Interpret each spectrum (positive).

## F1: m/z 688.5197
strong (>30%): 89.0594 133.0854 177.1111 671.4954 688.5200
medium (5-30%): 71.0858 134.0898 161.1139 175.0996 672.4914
The ion is C34H74NO12+. Class: Organooxygen compounds. Observed at 20.5 min.
Assigned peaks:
- 71.0858 C5H11+
- 89.0594 C4H9O2+
- 133.0854 C6H13O3+
- 175.0996 C11H13NO+•
- 671.4954 C34H71O12+ (loss of NH3)
- 672.4914 C33H70NO12+ (loss of CH4)
- 688.5200 C34H74NO12+ precursor

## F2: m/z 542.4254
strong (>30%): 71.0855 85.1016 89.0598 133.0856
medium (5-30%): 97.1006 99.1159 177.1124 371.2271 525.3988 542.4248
The ion is C27H60NO9+. Observed at 20.0 min.
Assigned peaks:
- 71.0855 C5H11+
- 85.1016 C6H13+
- 89.0598 C4H9O2+
- 97.1006 C7H13+
- 99.1159 C7H15+
- 133.0856 C6H13O3+
- 177.1124 C8H17O4+
- 371.2271 C16H35O9+
- 525.3988 C27H57O9+ (loss of NH3)
- 542.4248 C27H60NO9+ precursor

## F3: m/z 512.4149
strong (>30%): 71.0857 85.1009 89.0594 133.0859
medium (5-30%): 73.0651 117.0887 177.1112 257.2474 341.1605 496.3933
Likely formula C26H54O8 ([M+NH4]+, ion C26H58NO8+). Class: Organooxygen compounds. Observed at 20.9 min.
Assigned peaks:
- 71.0857 C5H11+
- 73.0651 C4H9O+
- 85.1009 C6H13+
- 89.0594 C4H9O2+
- 133.0859 C6H13O3+
- 177.1112 C8H17O4+
- 257.2474 C16H33O2+
Possible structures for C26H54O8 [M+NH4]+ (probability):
- Dodecylheptaglycol, CCCCCCCCCCCCOCCOCCOCCOCCOCCOCCOCCO: 0.38
- not listed: 0.62

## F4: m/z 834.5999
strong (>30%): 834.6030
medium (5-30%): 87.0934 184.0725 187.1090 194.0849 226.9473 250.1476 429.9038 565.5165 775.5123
phosphatidylcholine; PC 40:6; C48H84NO8P; [M+H]+. Sum composition; the individual chains are not resolved. Observed at 22.3 min.
Assigned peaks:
- 184.0725 C5H15NO4P+
- 565.5165 C36H69O4+
- 834.6030 C48H85NO8P+ precursor

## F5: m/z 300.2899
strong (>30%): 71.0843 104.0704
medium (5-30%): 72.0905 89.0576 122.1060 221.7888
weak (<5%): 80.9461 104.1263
The ion is C18H38NO2+. Observed at 18.9 min.
Assigned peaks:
- 104.0704 C4H10NO2+
Possible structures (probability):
- laurcetium, CCCCCCCCCCCC[N+](C)(C)CC(=O)OCC as [M]+: 0.16
- tetradecyl 4-aminobutanoate, CCCCCCCCCCCCCCOC(=O)CCCN as [M+H]+: 0.12
- carboxymethyl-dimethyl-tetradecylazanium, CCCCCCCCCCCCCC[N+](C)(C)CC(=O)O as [M]+: 0.12
- not listed: 0.60

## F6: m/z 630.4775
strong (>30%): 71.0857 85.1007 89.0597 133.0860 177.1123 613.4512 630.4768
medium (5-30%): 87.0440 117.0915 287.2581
Likely formula C31H64O11 ([M+NH4]+, ion C31H68NO11+). Observed at 20.0 min.
Assigned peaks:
- 71.0857 C5H11+
- 85.1007 C6H13+
- 87.0440 C4H7O2+
- 89.0597 C4H9O2+
- 117.0915 C6H13O2+
- 133.0860 C6H13O3+
- 177.1123 C8H17O4+
- 287.2581 C17H35O3+
- 613.4512 C31H65O11+ (loss of NH3)
- 630.4768 C31H68NO11+ precursor
Possible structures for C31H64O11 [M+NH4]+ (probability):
- CCCCCCCCCCCOCCOCCOCCOCCOCCOCCOCCOCCOCCOCCO: 0.48
- not listed: 0.52

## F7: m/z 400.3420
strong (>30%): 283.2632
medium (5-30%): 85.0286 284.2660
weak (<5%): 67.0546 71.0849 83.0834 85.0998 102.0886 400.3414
The ion is C23H46NO4+. Observed at 19.0 min.
Assigned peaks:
- 85.0286 C4H5O2+
- 283.2632 C18H35O2+
- 400.3414 C23H46NO4+ precursor

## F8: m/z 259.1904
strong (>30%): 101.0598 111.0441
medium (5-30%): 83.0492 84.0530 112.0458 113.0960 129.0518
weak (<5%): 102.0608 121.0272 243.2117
Likely formula C14H26O4 ([M+H]+, ion C14H27O4+). Observed at 19.3 min.
Assigned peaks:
- 83.0492 C5H7O+
- 101.0598 C5H9O2+
- 111.0441 C6H7O2+
- 113.0960 C7H13O+
Possible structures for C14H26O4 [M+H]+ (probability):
- Diisobutyl adipate, CC(C)COC(=O)CCCCC(=O)OCC(C)C: 0.25
- dibutyladipate, CCCCOC(=O)CCCCC(=O)OCCCC: 0.14
- not listed: 0.61

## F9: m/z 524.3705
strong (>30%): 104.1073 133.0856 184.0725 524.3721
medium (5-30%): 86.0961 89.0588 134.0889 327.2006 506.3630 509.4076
lysophosphatidylcholine; LPC 18:0; C26H54NO7P; [M+H]+. Branching and the place of the chain on the backbone are not determined. Observed at 21.2 min.
Assigned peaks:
- 86.0961 C5H12N+
- 104.1073 C5H14NO+
- 184.0725 C5H15NO4P+
- 506.3630 C26H53NO6P+ (loss of H2O)
- 524.3721 C26H55NO7P+ precursor

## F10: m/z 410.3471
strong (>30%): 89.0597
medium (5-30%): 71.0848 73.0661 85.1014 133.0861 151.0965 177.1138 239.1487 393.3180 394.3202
Likely formula C21H44O6 ([M+NH4]+, ion C21H48NO6+). Observed at 20.0 min.
Assigned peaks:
- 71.0848 C5H11+
- 85.1014 C6H13+
- 151.0965 C6H15O4+
- 239.1487 C10H23O6+
Possible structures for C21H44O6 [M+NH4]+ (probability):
- 2-[2-[2-[2-(2-undecoxyethoxy)ethoxy]ethoxy]ethoxy]ethanol, CCCCCCCCCCCOCCOCCOCCOCCOCCO: 0.44
- CCCCCCCC(C)CCOCCOCCOCCOCCOCCO: 0.07
- CCCCCCC(C)CCCOCCOCCOCCOCCOCCO: 0.05
- CCCCCCCCC(C)COCCOCCOCCOCCOCCO: 0.05
- CC(C)CCCCCCCCOCCOCCOCCOCCOCCO: 0.04
- not listed: 0.35

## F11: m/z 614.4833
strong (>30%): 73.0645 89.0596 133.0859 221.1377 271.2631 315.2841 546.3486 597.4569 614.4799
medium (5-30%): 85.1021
The ion is C31H68NO10+. Class: Organooxygen compounds. Observed at 21.3 min.
Assigned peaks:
- 73.0645 C4H9O+
- 85.1021 C6H13+
- 89.0596 C4H9O2+
- 133.0859 C6H13O3+
- 221.1377 C10H21O5+
- 271.2631 C17H35O2+
- 597.4569 C31H65O10+ (loss of NH3)
- 614.4799 C31H68NO10+ precursor

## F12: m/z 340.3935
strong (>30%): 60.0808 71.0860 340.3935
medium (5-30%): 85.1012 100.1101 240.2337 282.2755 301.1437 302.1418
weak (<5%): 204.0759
The ion is C23H50N+. Observed at 19.6 min.
Assigned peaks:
- 60.0808 C3H10N+
- 71.0860 C5H11+
- 85.1012 C6H13+
- 340.3935 C23H50N+ precursor

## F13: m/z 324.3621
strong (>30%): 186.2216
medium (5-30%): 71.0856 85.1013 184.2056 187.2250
The ion is C22H46N+. Class: Organonitrogen compounds. Observed at 18.9 min.
Assigned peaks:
- 71.0856 C5H11+
- 85.1013 C6H13+
- 184.2056 C12H26N+
- 186.2216 C12H28N+

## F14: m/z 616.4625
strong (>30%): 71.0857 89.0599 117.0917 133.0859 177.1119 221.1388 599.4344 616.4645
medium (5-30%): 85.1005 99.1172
Likely formula C30H62O11 ([M+NH4]+, ion C30H66NO11+). Class: Organooxygen compounds. Observed at 19.8 min.
Assigned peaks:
- 71.0857 C5H11+
- 85.1005 C6H13+
- 89.0599 C4H9O2+
- 99.1172 C7H15+
- 117.0917 C6H13O2+
- 133.0859 C6H13O3+
- 177.1119 C8H17O4+
- 221.1388 C10H21O5+
- 599.4344 C30H63O11+ (loss of NH3)
- 616.4645 C30H66NO11+ precursor
Possible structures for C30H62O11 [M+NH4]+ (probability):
- CCCCCCCCCCOCCOCCOCCOCCOCCOCCOCCOCCOCCOCCO: 0.46
- not listed: 0.54

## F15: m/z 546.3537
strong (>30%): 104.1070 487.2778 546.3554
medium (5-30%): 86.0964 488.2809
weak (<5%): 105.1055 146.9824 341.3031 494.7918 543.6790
[M+Na]+ of LPC 18:0, C26H54NO7P; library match, given at the level the spectrum supports. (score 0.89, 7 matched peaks). Observed at 21.2 min.
Assigned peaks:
- 86.0964 C5H12N+
- 104.1070 C5H14NO+
- 146.9824 C2H5NaO4P+
- 341.3031 C21H41O3+
- 487.2778 C23H45NaO7P+ (loss of C3H9N)
- 546.3554 C26H54NNaO7P+ precursor

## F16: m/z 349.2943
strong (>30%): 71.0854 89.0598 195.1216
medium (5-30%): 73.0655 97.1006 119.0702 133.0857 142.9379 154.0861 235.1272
Likely formula C19H40O5 ([M+H]+, ion C19H41O5+). Observed at 20.0 min.
Assigned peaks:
- 71.0854 C5H11+
- 73.0655 C4H9O+
- 97.1006 C7H13+
- 119.0702 C5H11O3+
- 195.1216 C8H19O5+
Possible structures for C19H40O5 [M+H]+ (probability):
- 2-[2-[2-(2-undecoxyethoxy)ethoxy]ethoxy]ethanol, CCCCCCCCCCCOCCOCCOCCOCCO: 0.46
- 2-[2-[2-[2-(3-methyldecoxy)ethoxy]ethoxy]ethoxy]ethanol, CCCCCCCC(C)CCOCCOCCOCCOCCO: 0.06
- 2-[2-[2-[2-(7-ethylnonoxy)ethoxy]ethoxy]ethoxy]ethanol, CCC(CC)CCCCCCOCCOCCOCCOCCO: 0.04
- 2-[2-[2-[2-(8-methyldecoxy)ethoxy]ethoxy]ethoxy]ethanol, CCC(C)CCCCCCCOCCOCCOCCOCCO: 0.04
- 2-[2-[2-[2-(2-ethylnonoxy)ethoxy]ethoxy]ethoxy]ethanol, CCCCCCCC(CC)COCCOCCOCCOCCO: 0.04
- not listed: 0.36

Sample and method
Species: Homo sapiens
Mass spectrometer: 6540 Q-TOF LC/MS
Time: 16 h
Treatment: anti-CD3/CD28 antibodies
Material: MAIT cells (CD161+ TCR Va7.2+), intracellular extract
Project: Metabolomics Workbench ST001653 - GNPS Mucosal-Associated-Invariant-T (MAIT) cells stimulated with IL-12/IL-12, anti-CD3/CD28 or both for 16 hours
